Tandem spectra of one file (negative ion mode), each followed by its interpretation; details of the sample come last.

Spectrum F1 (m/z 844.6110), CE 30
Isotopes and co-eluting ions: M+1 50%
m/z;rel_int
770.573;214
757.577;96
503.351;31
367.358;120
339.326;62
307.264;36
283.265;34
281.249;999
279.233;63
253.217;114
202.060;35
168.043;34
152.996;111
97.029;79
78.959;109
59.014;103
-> PC 18:1_18:1, C44H84NO8P, [M+CH3COO]-; phosphatidylcholine by its class-specific fragments. Retention 861 s.
Annotated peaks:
- m/z 59.014 C2H3O2-
- m/z 78.959 O3P-
- m/z 97.029 C5H5O2-
- m/z 152.996 C3H6O5P-
- m/z 253.217 C16H29O2-
- m/z 279.233 C18H31O2-
- m/z 281.249 C18H33O2-
- m/z 339.326 C22H43O2-
- m/z 367.358 C24H47O2-
- m/z 757.577 C43H82O8P-
- m/z 770.573 C43H81NO8P-

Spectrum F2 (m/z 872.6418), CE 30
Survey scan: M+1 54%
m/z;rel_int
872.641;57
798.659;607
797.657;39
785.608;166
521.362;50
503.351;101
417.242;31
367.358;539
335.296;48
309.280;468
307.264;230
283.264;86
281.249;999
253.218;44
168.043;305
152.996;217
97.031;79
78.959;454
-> Level 3: PS 18:1_24:0 | C48H92NO10P | [M-H]-. Double-bond positions are not determined. Retention 861 s.
Annotated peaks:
- m/z 78.959 O3P-
- m/z 152.996 C3H6O5P-
- m/z 168.043 C4H11NO4P-
- m/z 253.218 C16H29O2-
- m/z 281.249 C18H33O2-
- m/z 283.264 C18H35O2-
- m/z 307.264 C20H35O2-
- m/z 309.280 C20H37O2-
- m/z 335.296 C22H39O2-
- m/z 367.358 C24H47O2-
- m/z 503.351 C27H52O6P-
- m/z 521.362 C27H54O7P-
- m/z 785.608 C45H86O8P-
- m/z 872.641 precursor

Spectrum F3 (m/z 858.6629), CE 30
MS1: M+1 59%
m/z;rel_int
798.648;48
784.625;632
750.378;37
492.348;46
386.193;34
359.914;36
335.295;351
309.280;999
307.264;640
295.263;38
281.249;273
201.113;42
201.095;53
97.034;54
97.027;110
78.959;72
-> Ion formula C48H93NO9P-; adduct and structure open. Class: Glycerophospholipids. Retention 873 s.
Annotated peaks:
- m/z 78.959 O3P-
- m/z 201.113 C10H17O4-
- m/z 281.249 C18H33O2-
- m/z 307.264 C20H35O2-
- m/z 309.280 C20H37O2-
- m/z 335.295 C22H39O2-
- m/z 492.348 C25H51NO6P-
- m/z 784.625 C45H87NO7P-

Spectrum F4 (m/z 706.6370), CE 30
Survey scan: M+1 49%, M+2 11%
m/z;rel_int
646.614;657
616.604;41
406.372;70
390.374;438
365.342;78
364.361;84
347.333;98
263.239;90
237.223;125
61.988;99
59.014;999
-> Ion formula C44H84NO5-; adduct and structure open. Retention 883 s.
Annotated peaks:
- m/z 59.014 C2H3O2-
- m/z 237.223 C16H29O-
- m/z 263.239 C18H31O-
- m/z 347.333 C24H43O-
- m/z 364.361 C24H46NO-
- m/z 365.342 C24H45O2-
- m/z 390.374 C26H48NO-
- m/z 406.372 C26H48NO2-
- m/z 616.604 C41H78NO2-
- m/z 646.614 C42H80NO3-

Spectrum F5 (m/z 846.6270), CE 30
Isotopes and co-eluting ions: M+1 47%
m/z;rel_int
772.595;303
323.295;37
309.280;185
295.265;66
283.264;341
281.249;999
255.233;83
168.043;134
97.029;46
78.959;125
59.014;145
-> C46H89NO10P-; most likely C44H86NO8P as [M+CH3COO]-. No structure assigned. Retention 871 s.
Annotated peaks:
- m/z 59.014 C2H3O2-
- m/z 78.959 O3P-
- m/z 97.029 C5H5O2-
- m/z 168.043 C4H11NO4P-
- m/z 255.233 C16H31O2-
- m/z 281.249 C18H33O2-
- m/z 283.264 C18H35O2-
- m/z 295.265 C19H35O2-
- m/z 309.280 C20H37O2-

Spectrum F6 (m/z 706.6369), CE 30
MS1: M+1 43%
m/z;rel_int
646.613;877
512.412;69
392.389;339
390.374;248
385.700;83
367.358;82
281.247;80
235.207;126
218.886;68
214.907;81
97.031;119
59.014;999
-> Ion formula C44H84NO5-; adduct and structure open. Class: Sphingolipids. Retention 905 s.
Annotated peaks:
- m/z 59.014 C2H3O2-
- m/z 235.207 C16H27O-
- m/z 281.247 C18H33O2-
- m/z 367.358 C24H47O2-
- m/z 390.374 C26H48NO-
- m/z 392.389 C26H50NO-
- m/z 646.613 C42H80NO3-

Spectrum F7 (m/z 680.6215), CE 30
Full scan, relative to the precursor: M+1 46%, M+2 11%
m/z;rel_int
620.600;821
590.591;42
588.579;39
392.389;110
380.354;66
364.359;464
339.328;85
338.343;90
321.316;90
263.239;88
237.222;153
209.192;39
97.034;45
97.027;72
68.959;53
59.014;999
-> Ion formula C42H82NO5-; adduct and structure open. Retention 892 s.
Annotated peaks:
- m/z 59.014 C2H3O2-
- m/z 237.222 C16H29O-
- m/z 263.239 C18H31O-
- m/z 321.316 C22H41O-
- m/z 338.343 C22H44NO-
- m/z 339.328 C22H43O2-
- m/z 364.359 C24H46NO-
- m/z 380.354 C24H46NO2-
- m/z 392.389 C26H50NO-
- m/z 590.591 C39H76NO2-
- m/z 620.600 C40H78NO3-

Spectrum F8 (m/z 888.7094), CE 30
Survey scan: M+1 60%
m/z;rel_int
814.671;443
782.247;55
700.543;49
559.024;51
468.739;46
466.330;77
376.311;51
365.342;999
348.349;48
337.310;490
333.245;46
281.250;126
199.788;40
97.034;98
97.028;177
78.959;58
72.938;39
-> Ion formula C50H99NO9P-; adduct and structure open. Retention 908 s.
Annotated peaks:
- m/z 78.959 O3P-
- m/z 281.250 C18H33O2-
- m/z 333.245 C21H33O3-
- m/z 337.310 C22H41O2-
- m/z 365.342 C24H45O2-
- m/z 814.671 C47H93NO7P-

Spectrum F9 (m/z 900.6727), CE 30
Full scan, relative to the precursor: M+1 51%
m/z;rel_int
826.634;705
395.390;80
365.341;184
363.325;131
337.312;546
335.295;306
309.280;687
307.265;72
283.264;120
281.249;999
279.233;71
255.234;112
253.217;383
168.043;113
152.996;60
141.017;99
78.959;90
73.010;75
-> Fragments are those of a phosphatidylcholine. Mass fits PC 40:2, C48H92NO8P, as [M+CH3COO]-. Sum composition; the individual chains are not resolved. Retention 879 s.
Annotated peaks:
- m/z 78.959 O3P-
- m/z 152.996 C3H6O5P-
- m/z 168.043 C4H11NO4P-
- m/z 253.217 C16H29O2-
- m/z 255.234 C16H31O2-
- m/z 279.233 C18H31O2-
- m/z 281.249 C18H33O2-
- m/z 283.264 C18H35O2-
- m/z 307.265 C20H35O2-
- m/z 309.280 C20H37O2-
- m/z 335.295 C22H39O2-
- m/z 337.312 C22H41O2-
- m/z 363.325 C24H43O2-
- m/z 365.341 C24H45O2-
- m/z 395.390 C26H51O2-
- m/z 826.634 C47H89NO8P-

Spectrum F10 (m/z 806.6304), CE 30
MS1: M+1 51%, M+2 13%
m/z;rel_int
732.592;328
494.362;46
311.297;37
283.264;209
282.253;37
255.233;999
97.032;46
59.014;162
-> C44H89NO9P-; most likely C42H86NO7P as [M+CH3COO]-. No structure assigned. Retention 871 s.
Annotated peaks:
- m/z 59.014 C2H3O2-
- m/z 255.233 C16H31O2-
- m/z 283.264 C18H35O2-
- m/z 494.362 C25H53NO6P-
- m/z 732.592 C41H83NO7P-

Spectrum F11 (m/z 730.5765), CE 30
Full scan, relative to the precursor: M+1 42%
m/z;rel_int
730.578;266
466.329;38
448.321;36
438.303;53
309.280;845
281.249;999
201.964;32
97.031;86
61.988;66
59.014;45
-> C41H81NO7P-; most likely C41H82NO7P as [M-H]-. No structure assigned. Retention 876 s.
Annotated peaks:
- m/z 59.014 C2H3O2-
- m/z 97.031 C5H5O2-
- m/z 281.249 C18H33O2-
- m/z 309.280 C20H37O2-
- m/z 730.578 precursor

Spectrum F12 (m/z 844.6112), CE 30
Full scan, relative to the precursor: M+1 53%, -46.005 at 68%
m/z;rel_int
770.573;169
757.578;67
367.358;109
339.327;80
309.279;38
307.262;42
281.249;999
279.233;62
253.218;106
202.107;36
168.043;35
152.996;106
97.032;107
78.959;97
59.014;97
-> Level 3: PC 18:1_18:1 | C44H84NO8P | [M+CH3COO]-. Retention 873 s.
Annotated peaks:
- m/z 59.014 C2H3O2-
- m/z 78.959 O3P-
- m/z 152.996 C3H6O5P-
- m/z 253.218 C16H29O2-
- m/z 279.233 C18H31O2-
- m/z 281.249 C18H33O2-
- m/z 339.327 C22H43O2-
- m/z 367.358 C24H47O2-
- m/z 757.578 C43H82O8P-
- m/z 770.573 C43H81NO8P-

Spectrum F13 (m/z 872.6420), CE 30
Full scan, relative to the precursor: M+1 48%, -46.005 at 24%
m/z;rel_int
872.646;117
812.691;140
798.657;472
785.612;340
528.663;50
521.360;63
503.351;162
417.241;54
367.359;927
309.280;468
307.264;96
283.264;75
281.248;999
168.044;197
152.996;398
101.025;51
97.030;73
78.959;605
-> Level 3: PS 18:1_24:0 | C48H92NO10P | [M-H]-. Retention 884 s.
Annotated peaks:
- m/z 78.959 O3P-
- m/z 97.030 C5H5O2-
- m/z 101.025 C4H5O3-
- m/z 152.996 C3H6O5P-
- m/z 168.044 C4H11NO4P-
- m/z 281.248 C18H33O2-
- m/z 283.264 C18H35O2-
- m/z 307.264 C20H35O2-
- m/z 309.280 C20H37O2-
- m/z 367.359 C24H47O2-
- m/z 503.351 C27H52O6P-
- m/z 521.360 C27H54O7P-
- m/z 872.646 precursor

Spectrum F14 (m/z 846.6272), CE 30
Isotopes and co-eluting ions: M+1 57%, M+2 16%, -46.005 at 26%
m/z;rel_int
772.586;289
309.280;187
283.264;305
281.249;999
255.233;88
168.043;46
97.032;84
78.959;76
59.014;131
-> Fragments are those of a phosphatidylcholine. Mass fits PC 18:0_18:1, C44H86NO8P, as [M+CH3COO]-. Retention 882 s.
Annotated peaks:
- m/z 59.014 C2H3O2-
- m/z 78.959 O3P-
- m/z 168.043 C4H11NO4P-
- m/z 255.233 C16H31O2-
- m/z 281.249 C18H33O2-
- m/z 283.264 C18H35O2-
- m/z 309.280 C20H37O2-
- m/z 772.586 C43H83NO8P-

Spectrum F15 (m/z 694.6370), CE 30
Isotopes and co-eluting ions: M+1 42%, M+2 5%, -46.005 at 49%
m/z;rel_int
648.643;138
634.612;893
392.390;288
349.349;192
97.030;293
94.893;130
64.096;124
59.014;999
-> Ion formula C43H84NO5-; adduct and structure open. Retention 903 s.
Annotated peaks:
- m/z 59.014 C2H3O2-
- m/z 97.030 C5H5O2-
- m/z 349.349 C24H45O-
- m/z 392.390 C26H50NO-
- m/z 634.612 C41H80NO3-

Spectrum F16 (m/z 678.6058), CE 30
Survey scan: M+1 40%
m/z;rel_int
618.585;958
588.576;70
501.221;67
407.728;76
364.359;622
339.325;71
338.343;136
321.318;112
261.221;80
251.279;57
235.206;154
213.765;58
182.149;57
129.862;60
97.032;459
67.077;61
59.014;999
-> Ion formula C42H80NO5-; adduct and structure open. Class: Fatty Acyls. Retention 880 s.
Annotated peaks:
- m/z 59.014 C2H3O2-
- m/z 235.206 C16H27O-
- m/z 261.221 C18H29O-
- m/z 321.318 C22H41O-
- m/z 338.343 C22H44NO-
- m/z 339.325 C22H43O2-
- m/z 364.359 C24H46NO-
- m/z 588.576 C39H74NO2-
- m/z 618.585 C40H76NO3-

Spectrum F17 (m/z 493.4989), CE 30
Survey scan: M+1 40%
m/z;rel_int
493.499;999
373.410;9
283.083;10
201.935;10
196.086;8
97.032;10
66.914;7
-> Not annotated. Retention 874 s.

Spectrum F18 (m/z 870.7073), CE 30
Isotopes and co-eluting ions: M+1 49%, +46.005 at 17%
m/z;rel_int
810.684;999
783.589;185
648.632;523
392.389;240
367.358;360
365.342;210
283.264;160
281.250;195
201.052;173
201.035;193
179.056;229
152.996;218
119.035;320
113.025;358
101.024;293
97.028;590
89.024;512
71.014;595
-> Lipid HexCer 42:1;O2 (C48H93NO8, [M+CH3COO]-); chains and positions are not fixed. Retention 888 s.
Annotated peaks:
- m/z 71.014 C3H3O2-
- m/z 89.024 C3H5O3-
- m/z 101.024 C4H5O3-
- m/z 113.025 C5H5O3-
- m/z 119.035 C4H7O4-
- m/z 179.056 C6H11O6-
- m/z 281.250 C18H33O2-
- m/z 283.264 C18H35O2-
- m/z 365.342 C24H45O2-
- m/z 367.358 C24H47O2-
- m/z 392.389 C26H50NO-
- m/z 648.632 C42H82NO3-
- m/z 810.684 C48H92NO8-

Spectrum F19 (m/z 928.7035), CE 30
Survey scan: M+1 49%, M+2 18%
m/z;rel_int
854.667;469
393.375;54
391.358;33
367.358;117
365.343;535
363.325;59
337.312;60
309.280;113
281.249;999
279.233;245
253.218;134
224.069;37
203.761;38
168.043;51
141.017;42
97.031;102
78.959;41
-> Lipid: PC 18:1_24:1 (C50H96NO8P, [M+CH3COO]-). Retention 893 s.
Annotated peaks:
- m/z 78.959 O3P-
- m/z 168.043 C4H11NO4P-
- m/z 253.218 C16H29O2-
- m/z 279.233 C18H31O2-
- m/z 281.249 C18H33O2-
- m/z 309.280 C20H37O2-
- m/z 337.312 C22H41O2-
- m/z 363.325 C24H43O2-
- m/z 365.343 C24H45O2-
- m/z 367.358 C24H47O2-
- m/z 393.375 C26H49O2-

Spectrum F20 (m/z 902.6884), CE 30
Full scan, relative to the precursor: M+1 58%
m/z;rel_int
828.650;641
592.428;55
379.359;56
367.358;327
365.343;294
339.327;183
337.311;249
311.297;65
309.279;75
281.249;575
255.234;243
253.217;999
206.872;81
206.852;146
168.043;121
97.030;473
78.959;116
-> Fragments are those of a phosphatidylcholine. Mass fits PC 40:1, C48H94NO8P, as [M+CH3COO]-. Retention 901 s.
Annotated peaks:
- m/z 78.959 O3P-
- m/z 97.030 C5H5O2-
- m/z 168.043 C4H11NO4P-
- m/z 253.217 C16H29O2-
- m/z 255.234 C16H31O2-
- m/z 281.249 C18H33O2-
- m/z 309.279 C20H37O2-
- m/z 311.297 C20H39O2-
- m/z 337.311 C22H41O2-
- m/z 339.327 C22H43O2-
- m/z 365.343 C24H45O2-
- m/z 367.358 C24H47O2-
- m/z 379.359 C25H47O2-
- m/z 828.650 C47H91NO8P-

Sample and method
Species: Mus musculus
Acquired on: Thermo Q Exactive Plus Orbitrap
Strain: N2A Piezo1 knockout cell line
Method: negative ionization, reversed phase lipidomics
Material: Neuro2A cells
Time: 48 hours after transfection
Sample: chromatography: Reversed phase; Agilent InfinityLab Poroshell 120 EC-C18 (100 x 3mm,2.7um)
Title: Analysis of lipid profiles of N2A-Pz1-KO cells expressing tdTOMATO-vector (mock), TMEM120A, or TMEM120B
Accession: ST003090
